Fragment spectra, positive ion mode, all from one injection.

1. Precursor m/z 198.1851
69.071:18[C5H9+] 81.070:18[C6H9+] 83.086:45[C6H11+] 91.055:55[C7H7+] 97.102:27[C7H13+] 115.964:50 133.975:23 163.148:41[C12H19+ loss of H2O + NH3] 181.159:22[C12H21O+ loss of NH3] 198.185:100[precursor]
Result: Ion formula C12H24NO+; adduct and structure open. RT 9.1 min.

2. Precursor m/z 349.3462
69.071:53[C5H9+] 71.086:21[C5H11+] 81.070:48[C6H9+] 83.086:59[C6H11+] 95.086:52[C7H11+] 97.102:52[C7H13+] 109.102:33[C8H13+] 111.117:22[C8H15+] 331.336:30[C24H43+ loss of H2O] 349.346:100[precursor]
Result: Ion formula C24H45O+; adduct and structure open. RT 9.6 min.

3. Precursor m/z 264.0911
66.035:1 107.061:10[C6H7N2+] 140.027:2 147.079:3 148.087:7[C8H10N3+] 163.098:25[C8H11N4+] 180.059:3 205.054:100[C9H9N4S+ loss of C2H5NO] 222.081:66[C9H12N5S+ loss of C2H2O] 264.091:27[precursor]
Result: C11H14N5OS+ fits the precursor and fragments; [M+H]+ of C11H13N5OS. Structure not assigned. RT 11.8 min.

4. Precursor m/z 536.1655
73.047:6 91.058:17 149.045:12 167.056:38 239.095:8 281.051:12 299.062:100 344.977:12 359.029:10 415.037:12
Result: No confident match or formula. RT 10.0 min.

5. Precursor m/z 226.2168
57.071:35[C4H9+] 69.071:90[C5H9+] 83.086:49[C6H11+] 95.086:39[C7H11+] 97.102:45[C7H13+] 109.102:34[C8H13+] 135.117:42 191.180:75[C14H23+ loss of H2O + NH3] 209.190:42[C14H25O+ loss of NH3] 226.217:100[precursor]
Result: Ion formula C14H28NO+; adduct and structure open. Likely class: Fatty Acyls. RT 9.1 min.

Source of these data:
Sample origin: Homo sapiens
Acquired on: Q Exactive
Study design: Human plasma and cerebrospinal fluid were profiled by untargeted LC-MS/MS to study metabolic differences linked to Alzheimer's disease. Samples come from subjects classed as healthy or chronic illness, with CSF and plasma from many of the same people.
Extract: methanol-water (4:1)
Method: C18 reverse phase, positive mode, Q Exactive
Clinical group: Alzheimer's disease or chronic illness
Material: blood plasma
Title: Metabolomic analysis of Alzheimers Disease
